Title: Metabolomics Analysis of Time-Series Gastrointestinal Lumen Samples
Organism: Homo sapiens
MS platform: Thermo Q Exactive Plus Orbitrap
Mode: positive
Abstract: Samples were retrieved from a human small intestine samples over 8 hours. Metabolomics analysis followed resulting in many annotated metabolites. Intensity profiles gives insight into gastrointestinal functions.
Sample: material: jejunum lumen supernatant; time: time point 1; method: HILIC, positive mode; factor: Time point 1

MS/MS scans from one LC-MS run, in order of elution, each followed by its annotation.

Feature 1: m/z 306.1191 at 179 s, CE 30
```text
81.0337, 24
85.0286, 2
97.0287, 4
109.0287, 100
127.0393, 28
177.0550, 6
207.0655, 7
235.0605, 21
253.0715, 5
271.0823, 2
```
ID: The ion is C12H20NO8+.
Fragment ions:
m/z 81.0337 C5H5O+
m/z 109.0287 C6H5O2+
m/z 127.0393 C6H7O3+
m/z 177.0550 C10H9O3+
m/z 207.0655 C11H11O4+ (loss of CH9NO4)
m/z 235.0605 C12H11O5+ (loss of H9NO3)
m/z 253.0715 C12H13O6+ (loss of 2 H2O + NH3)

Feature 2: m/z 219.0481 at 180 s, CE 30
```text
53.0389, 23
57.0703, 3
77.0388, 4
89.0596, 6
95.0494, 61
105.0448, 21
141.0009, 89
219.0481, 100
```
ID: The ion is C12H11O2S+. Likely class: Benzene and substituted derivatives.
Fragment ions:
m/z 53.0389 C4H5+
m/z 77.0388 C6H5+
m/z 95.0494 C6H7O+
m/z 141.0009 C6H5O2S+ (loss of C6H6)
m/z 219.0481 precursor

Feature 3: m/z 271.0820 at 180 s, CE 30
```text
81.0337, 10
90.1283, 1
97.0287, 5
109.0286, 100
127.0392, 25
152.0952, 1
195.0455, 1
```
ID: The ion is C12H15O7+. Likely class: Carboxylic acids and derivatives.
Fragment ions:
m/z 81.0337 C5H5O+
m/z 97.0287 C5H5O2+
m/z 109.0286 C6H5O2+
m/z 127.0392 C6H7O3+

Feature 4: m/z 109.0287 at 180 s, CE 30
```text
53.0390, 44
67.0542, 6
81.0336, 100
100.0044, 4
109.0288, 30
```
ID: The ion is C6H5O2+. May be an in-source fragment.
Fragment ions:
m/z 53.0390 C4H5+ (loss of C2O2)
m/z 81.0336 C5H5O+ (loss of CO)
m/z 109.0288 precursor

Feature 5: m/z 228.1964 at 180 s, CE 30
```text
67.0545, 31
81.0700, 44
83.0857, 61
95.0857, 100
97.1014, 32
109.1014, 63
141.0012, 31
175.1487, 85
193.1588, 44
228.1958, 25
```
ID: The ion is C13H26NO2+. Likely class: Fatty Acyls.
Fragment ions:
m/z 67.0545 C5H7+
m/z 81.0700 C6H9+
m/z 83.0857 C6H11+
m/z 95.0857 C7H11+
m/z 97.1014 C7H13+
m/z 109.1014 C8H13+
m/z 175.1487 C13H19+ (loss of 2 H2O + NH3)
m/z 193.1588 C13H21O+ (loss of H2O + NH3)
m/z 228.1958 precursor

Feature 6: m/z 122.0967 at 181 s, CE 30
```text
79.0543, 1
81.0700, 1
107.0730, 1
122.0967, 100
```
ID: The ion is C8H12N+.
Fragment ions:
m/z 79.0543 C6H7+ (loss of C2H5N)
m/z 81.0700 C6H9+ (loss of C2H3N)
m/z 107.0730 C7H9N+•
m/z 122.0967 precursor

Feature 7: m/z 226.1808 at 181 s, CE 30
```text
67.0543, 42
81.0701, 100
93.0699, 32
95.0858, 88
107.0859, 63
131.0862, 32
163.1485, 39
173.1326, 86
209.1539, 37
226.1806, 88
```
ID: The ion is C13H24NO2+.
Fragment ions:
m/z 67.0543 C5H7+
m/z 81.0701 C6H9+
m/z 93.0699 C7H9+
m/z 95.0858 C7H11+
m/z 107.0859 C8H11+
m/z 131.0862 C10H11+ (loss of C3H13NO2)
m/z 163.1485 C12H19+ (loss of CH5NO2)
m/z 173.1326 C13H17+ (loss of 2 H2O + NH3)
m/z 209.1539 C13H21O2+ (loss of NH3)
m/z 226.1806 precursor

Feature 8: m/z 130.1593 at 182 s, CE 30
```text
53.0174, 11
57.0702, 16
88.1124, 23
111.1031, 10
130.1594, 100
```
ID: The ion is C8H20N+. Likely class: Organonitrogen compounds.
Fragment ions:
m/z 57.0702 C4H9+ (loss of C4H11N)
m/z 88.1124 C5H14N+ (loss of C3H6)
m/z 130.1594 precursor

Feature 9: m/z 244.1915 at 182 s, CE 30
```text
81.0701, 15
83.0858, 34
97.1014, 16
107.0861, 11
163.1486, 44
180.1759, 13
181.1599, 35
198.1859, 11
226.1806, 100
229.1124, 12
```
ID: Likely formula C13H25NO3 ([M+H]+, ion C13H26NO3+). Likely class: Fatty Acyls.
Fragment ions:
m/z 81.0701 C6H9+
m/z 83.0858 C6H11+
m/z 97.1014 C7H13+
m/z 107.0861 C8H11+
m/z 163.1486 C12H19+ (loss of CH7NO3)
m/z 180.1759 C12H22N+ (loss of CH2O2 + H2O)
m/z 181.1599 C12H21O+ (loss of CH5NO2)
m/z 198.1859 C12H24NO+ (loss of CH2O2)
m/z 226.1806 C13H24NO2+ (loss of H2O)
Possible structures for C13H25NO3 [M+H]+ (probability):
12-formamidododecanoic acid, O=CNCCCCCCCCCCCC(=O)O (16%)
N-Undecanoylglycine, CCCCCCCCCCC(=O)NCC(=O)O (9%)
13-amino-13-oxotridecanoic acid, NC(=O)CCCCCCCCCCCC(=O)O (in silico) (3%)
not listed (72%)

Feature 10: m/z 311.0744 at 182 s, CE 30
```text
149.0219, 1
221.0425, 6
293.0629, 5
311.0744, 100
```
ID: Likely formula C12H16O8 ([M+Na]+, ion C12H16NaO8+).
Fragment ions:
m/z 149.0219 C6H6NaO3+
m/z 221.0425 C9H10NaO5+ (loss of C3H6O3)
m/z 293.0629 C12H14NaO7+ (loss of H2O)
m/z 311.0744 precursor

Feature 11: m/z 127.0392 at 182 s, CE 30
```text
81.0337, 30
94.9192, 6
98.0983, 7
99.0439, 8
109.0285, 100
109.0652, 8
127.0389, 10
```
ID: The ion is C6H7O3+.
Fragment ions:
m/z 81.0337 C5H5O+ (loss of CH2O2)
m/z 99.0439 C5H7O2+ (loss of CO)
m/z 109.0285 C6H5O2+ (loss of H2O)
m/z 127.0389 precursor

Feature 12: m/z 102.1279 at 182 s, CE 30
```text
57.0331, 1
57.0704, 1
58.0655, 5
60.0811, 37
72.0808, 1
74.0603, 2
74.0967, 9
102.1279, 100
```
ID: The ion is C6H16N+. Likely class: Organonitrogen compounds.
Fragment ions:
m/z 58.0655 C3H8N+ (loss of C3H8)
m/z 60.0811 C3H10N+ (loss of C3H6)
m/z 74.0967 C4H12N+ (loss of C2H4)
m/z 102.1279 precursor

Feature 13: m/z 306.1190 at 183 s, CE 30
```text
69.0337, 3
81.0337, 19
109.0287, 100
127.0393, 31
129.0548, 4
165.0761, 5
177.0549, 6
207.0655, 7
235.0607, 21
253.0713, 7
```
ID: The ion is C12H20NO8+.
Fragment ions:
m/z 81.0337 C5H5O+
m/z 109.0287 C6H5O2+
m/z 127.0393 C6H7O3+
m/z 165.0761 C6H13O5+
m/z 177.0549 C10H9O3+
m/z 207.0655 C11H11O4+ (loss of CH9NO4)
m/z 235.0607 C12H11O5+ (loss of H9NO3)
m/z 253.0713 C12H13O6+ (loss of 2 H2O + NH3)

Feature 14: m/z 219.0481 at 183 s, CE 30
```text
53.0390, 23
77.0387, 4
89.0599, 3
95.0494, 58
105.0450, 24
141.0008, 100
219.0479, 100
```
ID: The ion is C12H11O2S+. Likely class: Benzene and substituted derivatives.
Fragment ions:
m/z 53.0390 C4H5+
m/z 95.0494 C6H7O+
m/z 141.0008 C6H5O2S+ (loss of C6H6)
m/z 219.0479 precursor

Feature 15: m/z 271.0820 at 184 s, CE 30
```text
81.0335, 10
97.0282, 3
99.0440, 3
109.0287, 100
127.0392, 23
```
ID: The ion is C12H15O7+. Likely class: Carboxylic acids and derivatives.
Fragment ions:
m/z 81.0335 C5H5O+
m/z 109.0287 C6H5O2+
m/z 127.0392 C6H7O3+

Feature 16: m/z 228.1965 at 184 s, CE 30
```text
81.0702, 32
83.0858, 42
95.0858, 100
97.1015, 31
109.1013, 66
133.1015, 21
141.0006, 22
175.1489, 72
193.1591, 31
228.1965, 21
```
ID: The ion is C13H26NO2+. Likely class: Fatty Acyls.
Fragment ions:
m/z 81.0702 C6H9+
m/z 83.0858 C6H11+
m/z 95.0858 C7H11+
m/z 97.1015 C7H13+
m/z 109.1013 C8H13+
m/z 133.1015 C10H13+ (loss of C3H13NO2)
m/z 175.1489 C13H19+ (loss of 2 H2O + NH3)
m/z 193.1591 C13H21O+ (loss of H2O + NH3)
m/z 228.1965 precursor

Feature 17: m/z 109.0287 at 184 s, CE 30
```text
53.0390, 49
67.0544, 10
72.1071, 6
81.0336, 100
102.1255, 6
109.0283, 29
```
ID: The ion is C6H5O2+. May be an in-source fragment.
Fragment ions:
m/z 53.0390 C4H5+ (loss of C2O2)
m/z 81.0336 C5H5O+ (loss of CO)
m/z 109.0283 precursor

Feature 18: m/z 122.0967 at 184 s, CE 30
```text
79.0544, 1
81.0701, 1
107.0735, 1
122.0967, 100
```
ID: The ion is C8H12N+.
Fragment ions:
m/z 79.0544 C6H7+ (loss of C2H5N)
m/z 81.0701 C6H9+ (loss of C2H3N)
m/z 107.0735 C7H9N+•
m/z 122.0967 precursor

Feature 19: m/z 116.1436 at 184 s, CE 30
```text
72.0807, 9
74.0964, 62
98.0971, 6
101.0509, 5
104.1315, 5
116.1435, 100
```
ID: Likely formula C7H17N ([M+H]+, ion C7H18N+). Likely class: Organonitrogen compounds.
Fragment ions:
m/z 72.0807 C4H10N+ (loss of C3H8)
m/z 74.0964 C4H12N+ (loss of C3H6)
m/z 116.1435 precursor
Possible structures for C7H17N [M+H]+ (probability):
N-methyl-N-propylpropan-1-amine, CCCN(C)CCC (7%)
CCCN(CC)CC (4%)
not listed (89%)

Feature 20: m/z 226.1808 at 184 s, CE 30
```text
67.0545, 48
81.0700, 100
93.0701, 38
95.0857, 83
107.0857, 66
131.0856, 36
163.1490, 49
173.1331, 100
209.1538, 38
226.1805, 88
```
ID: The ion is C13H24NO2+.
Fragment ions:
m/z 67.0545 C5H7+
m/z 81.0700 C6H9+
m/z 93.0701 C7H9+
m/z 95.0857 C7H11+
m/z 107.0857 C8H11+
m/z 131.0856 C10H11+ (loss of C3H13NO2)
m/z 163.1490 C12H19+ (loss of CH5NO2)
m/z 173.1331 C13H17+ (loss of 2 H2O + NH3)
m/z 209.1538 C13H21O2+ (loss of NH3)
m/z 226.1805 precursor

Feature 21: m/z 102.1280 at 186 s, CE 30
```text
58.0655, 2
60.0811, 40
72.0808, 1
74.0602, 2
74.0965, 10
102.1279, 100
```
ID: The ion is C6H16N+. Likely class: Organonitrogen compounds.
Fragment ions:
m/z 58.0655 C3H8N+ (loss of C3H8)
m/z 60.0811 C3H10N+ (loss of C3H6)
m/z 74.0965 C4H12N+ (loss of C2H4)
m/z 102.1279 precursor

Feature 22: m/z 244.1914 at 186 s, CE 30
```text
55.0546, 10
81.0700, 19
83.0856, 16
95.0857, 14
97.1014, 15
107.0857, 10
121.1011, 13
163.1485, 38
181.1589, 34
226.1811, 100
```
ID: Likely formula C13H25NO3 ([M+H]+, ion C13H26NO3+). Likely class: Fatty Acyls.
Fragment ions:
m/z 55.0546 C4H7+
m/z 81.0700 C6H9+
m/z 83.0856 C6H11+
m/z 95.0857 C7H11+
m/z 97.1014 C7H13+
m/z 107.0857 C8H11+
m/z 121.1011 C9H13+
m/z 163.1485 C12H19+ (loss of CH7NO3)
m/z 181.1589 C12H21O+ (loss of CH5NO2)
m/z 226.1811 C13H24NO2+ (loss of H2O)
Possible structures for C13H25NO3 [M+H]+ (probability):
12-formamidododecanoic acid, O=CNCCCCCCCCCCCC(=O)O (16%)
N-Undecanoylglycine, CCCCCCCCCCC(=O)NCC(=O)O (9%)
13-amino-13-oxotridecanoic acid, NC(=O)CCCCCCCCCCCC(=O)O (in silico) (3%)
not listed (72%)

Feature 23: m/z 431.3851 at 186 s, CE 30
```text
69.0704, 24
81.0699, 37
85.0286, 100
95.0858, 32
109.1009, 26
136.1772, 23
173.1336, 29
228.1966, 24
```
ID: Precursor ion composition C24H51N2O4+; no structure assigned.
Fragment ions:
m/z 69.0704 C5H9+
m/z 81.0699 C6H9+
m/z 85.0286 C4H5O2+
m/z 95.0858 C7H11+
m/z 109.1009 C8H13+
m/z 173.1336 C13H17+
m/z 228.1966 C13H26NO2+

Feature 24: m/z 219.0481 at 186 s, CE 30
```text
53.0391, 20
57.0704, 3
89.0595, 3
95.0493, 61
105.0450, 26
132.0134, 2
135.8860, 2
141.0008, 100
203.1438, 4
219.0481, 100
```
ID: The ion is C12H11O2S+. Likely class: Benzene and substituted derivatives.
Fragment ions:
m/z 53.0391 C4H5+
m/z 95.0493 C6H7O+
m/z 141.0008 C6H5O2S+ (loss of C6H6)
m/z 219.0481 precursor

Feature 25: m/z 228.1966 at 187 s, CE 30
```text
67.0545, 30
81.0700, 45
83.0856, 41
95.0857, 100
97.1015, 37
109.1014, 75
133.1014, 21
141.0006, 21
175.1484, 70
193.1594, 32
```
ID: The ion is C13H26NO2+. Likely class: Fatty Acyls.
Fragment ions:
m/z 67.0545 C5H7+
m/z 81.0700 C6H9+
m/z 83.0856 C6H11+
m/z 95.0857 C7H11+
m/z 97.1015 C7H13+
m/z 109.1014 C8H13+
m/z 133.1014 C10H13+ (loss of C3H13NO2)
m/z 175.1484 C13H19+ (loss of 2 H2O + NH3)
m/z 193.1594 C13H21O+ (loss of H2O + NH3)

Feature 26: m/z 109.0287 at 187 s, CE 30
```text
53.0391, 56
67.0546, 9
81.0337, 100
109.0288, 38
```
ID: The ion is C6H5O2+. May be an in-source fragment.
Fragment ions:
m/z 53.0391 C4H5+ (loss of C2O2)
m/z 81.0337 C5H5O+ (loss of CO)
m/z 109.0288 precursor

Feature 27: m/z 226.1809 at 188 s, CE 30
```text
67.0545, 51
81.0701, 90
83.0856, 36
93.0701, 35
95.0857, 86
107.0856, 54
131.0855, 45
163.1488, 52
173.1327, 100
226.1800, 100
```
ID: The ion is C13H24NO2+.
Fragment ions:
m/z 67.0545 C5H7+
m/z 81.0701 C6H9+
m/z 83.0856 C6H11+
m/z 93.0701 C7H9+
m/z 95.0857 C7H11+
m/z 107.0856 C8H11+
m/z 131.0855 C10H11+ (loss of C3H13NO2)
m/z 163.1488 C12H19+ (loss of CH5NO2)
m/z 173.1327 C13H17+ (loss of 2 H2O + NH3)
m/z 226.1800 precursor

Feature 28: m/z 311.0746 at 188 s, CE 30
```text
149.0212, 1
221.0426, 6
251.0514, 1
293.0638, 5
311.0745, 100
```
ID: Likely formula C12H16O8 ([M+Na]+, ion C12H16NaO8+).
Fragment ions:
m/z 149.0212 C6H6NaO3+
m/z 221.0426 C9H10NaO5+ (loss of C3H6O3)
m/z 293.0638 C12H14NaO7+ (loss of H2O)
m/z 311.0745 precursor

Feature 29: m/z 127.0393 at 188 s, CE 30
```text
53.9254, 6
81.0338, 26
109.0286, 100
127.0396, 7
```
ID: The ion is C6H7O3+.
Fragment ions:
m/z 81.0338 C5H5O+ (loss of CH2O2)
m/z 109.0286 C6H5O2+ (loss of H2O)
m/z 127.0396 precursor

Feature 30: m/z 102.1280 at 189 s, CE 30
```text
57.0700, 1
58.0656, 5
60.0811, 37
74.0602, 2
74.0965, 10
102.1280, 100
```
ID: The ion is C6H16N+. Likely class: Organonitrogen compounds.
Fragment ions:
m/z 58.0656 C3H8N+ (loss of C3H8)
m/z 60.0811 C3H10N+ (loss of C3H6)
m/z 74.0965 C4H12N+ (loss of C2H4)
m/z 102.1280 precursor

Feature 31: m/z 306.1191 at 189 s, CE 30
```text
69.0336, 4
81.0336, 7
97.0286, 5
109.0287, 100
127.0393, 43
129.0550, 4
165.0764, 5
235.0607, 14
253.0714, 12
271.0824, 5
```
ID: The ion is C12H20NO8+.
Fragment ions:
m/z 69.0336 C4H5O+
m/z 81.0336 C5H5O+
m/z 97.0286 C5H5O2+
m/z 109.0287 C6H5O2+
m/z 127.0393 C6H7O3+
m/z 129.0550 C6H9O3+
m/z 165.0764 C6H13O5+
m/z 235.0607 C12H11O5+ (loss of H9NO3)
m/z 253.0714 C12H13O6+ (loss of 2 H2O + NH3)
m/z 271.0824 C12H15O7+ (loss of H2O + NH3)

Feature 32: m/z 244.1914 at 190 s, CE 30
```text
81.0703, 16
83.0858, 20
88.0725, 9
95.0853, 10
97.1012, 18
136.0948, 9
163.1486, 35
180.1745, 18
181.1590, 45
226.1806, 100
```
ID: Likely formula C13H25NO3 ([M+H]+, ion C13H26NO3+). Likely class: Fatty Acyls.
Fragment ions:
m/z 81.0703 C6H9+
m/z 83.0858 C6H11+
m/z 95.0853 C7H11+
m/z 97.1012 C7H13+
m/z 163.1486 C12H19+ (loss of CH7NO3)
m/z 180.1745 C12H22N+ (loss of CH2O2 + H2O)
m/z 181.1590 C12H21O+ (loss of CH5NO2)
m/z 226.1806 C13H24NO2+ (loss of H2O)
Possible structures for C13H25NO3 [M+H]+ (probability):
12-formamidododecanoic acid, O=CNCCCCCCCCCCCC(=O)O (16%)
N-Undecanoylglycine, CCCCCCCCCCC(=O)NCC(=O)O (9%)
13-amino-13-oxotridecanoic acid, NC(=O)CCCCCCCCCCCC(=O)O (in silico) (3%)
not listed (72%)

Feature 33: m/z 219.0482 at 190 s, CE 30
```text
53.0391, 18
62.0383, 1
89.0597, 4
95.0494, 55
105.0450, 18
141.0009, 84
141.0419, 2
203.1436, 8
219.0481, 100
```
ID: Likely formula C12H10O2S ([M+H]+, ion C12H11O2S+). Likely class: Benzene and substituted derivatives.
Fragment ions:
m/z 53.0391 C4H5+
m/z 95.0494 C6H7O+
m/z 141.0009 C6H5O2S+ (loss of C6H6)
m/z 219.0481 precursor
Possible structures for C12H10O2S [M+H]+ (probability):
Diphenylsulfone, O=S(=O)(c1ccccc1)c1ccccc1 (45%)
not listed (55%)

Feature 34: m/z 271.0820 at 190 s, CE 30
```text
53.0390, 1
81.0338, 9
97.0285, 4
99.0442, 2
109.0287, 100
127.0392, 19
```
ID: The ion is C12H15O7+. Likely class: Carboxylic acids and derivatives.
Fragment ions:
m/z 81.0338 C5H5O+
m/z 109.0287 C6H5O2+
m/z 127.0392 C6H7O3+

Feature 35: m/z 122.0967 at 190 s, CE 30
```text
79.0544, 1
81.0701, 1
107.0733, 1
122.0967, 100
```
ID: The ion is C8H12N+.
Fragment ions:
m/z 79.0544 C6H7+ (loss of C2H5N)
m/z 81.0701 C6H9+ (loss of C2H3N)
m/z 107.0733 C7H9N+•
m/z 122.0967 precursor

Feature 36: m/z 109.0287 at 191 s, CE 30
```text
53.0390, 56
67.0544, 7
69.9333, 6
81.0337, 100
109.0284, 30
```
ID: The ion is C6H5O2+. May be an in-source fragment.
Fragment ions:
m/z 53.0390 C4H5+ (loss of C2O2)
m/z 81.0337 C5H5O+ (loss of CO)
m/z 109.0284 precursor

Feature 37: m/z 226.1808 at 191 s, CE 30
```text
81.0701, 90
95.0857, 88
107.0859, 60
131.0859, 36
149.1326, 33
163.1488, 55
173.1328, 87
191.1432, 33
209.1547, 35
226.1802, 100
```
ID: The ion is C13H24NO2+.
Fragment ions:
m/z 81.0701 C6H9+
m/z 95.0857 C7H11+
m/z 107.0859 C8H11+
m/z 131.0859 C10H11+ (loss of C3H13NO2)
m/z 149.1326 C11H17+ (loss of C2H7NO2)
m/z 163.1488 C12H19+ (loss of CH5NO2)
m/z 173.1328 C13H17+ (loss of 2 H2O + NH3)
m/z 191.1432 C13H19O+ (loss of H2O + NH3)
m/z 209.1547 C13H21O2+ (loss of NH3)
m/z 226.1802 precursor

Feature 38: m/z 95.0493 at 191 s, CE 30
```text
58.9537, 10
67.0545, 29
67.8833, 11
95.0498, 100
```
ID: The ion is C6H7O+.
Fragment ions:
m/z 67.0545 C5H7+ (loss of CO)
m/z 95.0498 precursor
